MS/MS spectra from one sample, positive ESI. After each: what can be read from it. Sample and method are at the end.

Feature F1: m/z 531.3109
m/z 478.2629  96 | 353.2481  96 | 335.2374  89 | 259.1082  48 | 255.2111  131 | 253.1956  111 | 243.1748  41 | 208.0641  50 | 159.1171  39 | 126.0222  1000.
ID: Likely formula C26H43NO7S ([M+NH4]+, ion C26H47N2O7S+). Estimated probability 0.96. tR 3.3 min.
Fragment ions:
126.0222 C2H8NO3S+
208.0641 C7H14NO4S+
243.1748 C17H23O+
253.1956 C19H25+
255.2111 C19H27+
259.1082 C14H15N2O3+
478.2629 C26H40NO5S+ loss of 2 H2O + NH3

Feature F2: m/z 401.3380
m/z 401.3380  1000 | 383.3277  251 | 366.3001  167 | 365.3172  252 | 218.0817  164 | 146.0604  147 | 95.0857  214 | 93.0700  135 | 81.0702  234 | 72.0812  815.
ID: Likely formula C22H44N2O4 ([M+H]+, ion C22H45N2O4+). Estimated probability 0.80. tR 3.4 min.
Fragment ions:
72.0812 C4H10N+
81.0702 C6H9+
93.0700 C7H9+
95.0857 C7H11+
146.0604 C9H8NO+
365.3172 C22H41N2O2+ loss of 2 H2O
366.3001 C22H40NO3+ loss of H2O + NH3
383.3277 C22H43N2O3+ loss of H2O
401.3380 C22H45N2O4+ precursor

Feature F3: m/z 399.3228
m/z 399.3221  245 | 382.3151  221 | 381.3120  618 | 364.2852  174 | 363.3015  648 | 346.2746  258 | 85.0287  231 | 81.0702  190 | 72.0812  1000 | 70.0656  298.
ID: Likely formula C22H42N2O4 ([M+H]+, ion C22H43N2O4+). Estimated probability 0.91. tR 3.4 min.
Fragment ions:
70.0656 C4H8N+
72.0812 C4H10N+
81.0702 C6H9+
85.0287 C4H5O2+
346.2746 C22H36NO2+ loss of 2 H2O + NH3
363.3015 C22H39N2O2+ loss of 2 H2O
364.2852 C22H38NO3+ loss of H2O + NH3
381.3120 C22H41N2O3+ loss of H2O
399.3221 C22H43N2O4+ precursor

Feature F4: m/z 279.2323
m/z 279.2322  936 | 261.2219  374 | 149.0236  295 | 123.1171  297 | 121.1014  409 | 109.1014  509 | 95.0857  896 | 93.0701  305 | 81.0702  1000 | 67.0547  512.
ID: The ion is C18H31O2+. Likely class: Fatty Acyls. Estimated probability 1.00. tR 3.7 min.
Fragment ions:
67.0547 C5H7+
81.0702 C6H9+ loss of C12H22O2
93.0701 C7H9+ loss of C11H22O2
95.0857 C7H11+ loss of C11H20O2
109.1014 C8H13+ loss of C10H18O2
121.1014 C9H13+ loss of C9H18O2
123.1171 C9H15+ loss of C9H16O2
261.2219 C18H29O+ loss of H2O
279.2322 C18H31O2+ precursor

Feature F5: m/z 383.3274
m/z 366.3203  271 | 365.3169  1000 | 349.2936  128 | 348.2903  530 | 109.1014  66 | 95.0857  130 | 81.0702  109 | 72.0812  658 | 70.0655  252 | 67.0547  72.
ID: Likely formula C22H42N2O3 ([M+H]+, ion C22H43N2O3+). Estimated probability 0.97. tR 3.8 min.
Fragment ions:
67.0547 C5H7+
70.0655 C4H8N+
72.0812 C4H10N+
81.0702 C6H9+
95.0857 C7H11+
109.1014 C8H13+
348.2903 C22H38NO2+ loss of H2O + NH3
365.3169 C22H41N2O2+ loss of H2O

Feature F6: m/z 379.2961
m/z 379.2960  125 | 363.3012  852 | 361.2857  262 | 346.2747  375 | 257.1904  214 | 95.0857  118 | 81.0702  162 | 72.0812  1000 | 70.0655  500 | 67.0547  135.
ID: Tentative composition C22H39N2O3+. Estimated probability 0.89. tR 3.9 min.
Fragment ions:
67.0547 C5H7+
70.0655 C4H8N+
72.0812 C4H10N+
81.0702 C6H9+
95.0857 C7H11+
361.2857 C22H37N2O2+ loss of H2O
379.2960 C22H39N2O3+ precursor

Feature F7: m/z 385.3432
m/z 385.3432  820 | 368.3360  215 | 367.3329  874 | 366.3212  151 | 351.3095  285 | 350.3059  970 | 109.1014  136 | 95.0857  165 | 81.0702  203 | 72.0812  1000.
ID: Likely formula C22H44N2O3 ([M+H]+, ion C22H45N2O3+). Estimated probability 0.96. tR 4.0 min.
Fragment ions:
72.0812 C4H10N+
81.0702 C6H9+
95.0857 C7H11+
109.1014 C8H13+
350.3059 C22H40NO2+ loss of H2O + NH3
367.3329 C22H43N2O2+ loss of H2O
385.3432 C22H45N2O3+ precursor

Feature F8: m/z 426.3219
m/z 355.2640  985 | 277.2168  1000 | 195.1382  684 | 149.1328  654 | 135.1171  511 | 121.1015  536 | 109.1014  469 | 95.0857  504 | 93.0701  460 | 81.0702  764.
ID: The ion is C24H44NO5+. Estimated probability 0.99. tR 4.0 min.
Fragment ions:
81.0702 C6H9+
93.0701 C7H9+
95.0857 C7H11+
109.1014 C8H13+
121.1015 C9H13+
135.1171 C10H15+
149.1328 C11H17+
195.1382 C12H19O2+
277.2168 C18H29O2+ loss of C6H15NO3
355.2640 C24H35O2+ loss of H9NO3

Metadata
Organism or sample type: Mus musculus
Mass spectrometer: Q Exactive
Preparation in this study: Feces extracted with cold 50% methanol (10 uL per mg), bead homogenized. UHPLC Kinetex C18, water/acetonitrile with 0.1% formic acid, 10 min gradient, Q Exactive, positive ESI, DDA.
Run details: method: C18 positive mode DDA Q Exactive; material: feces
Dataset: Maternal Infant Mouse Antibiotics
Repository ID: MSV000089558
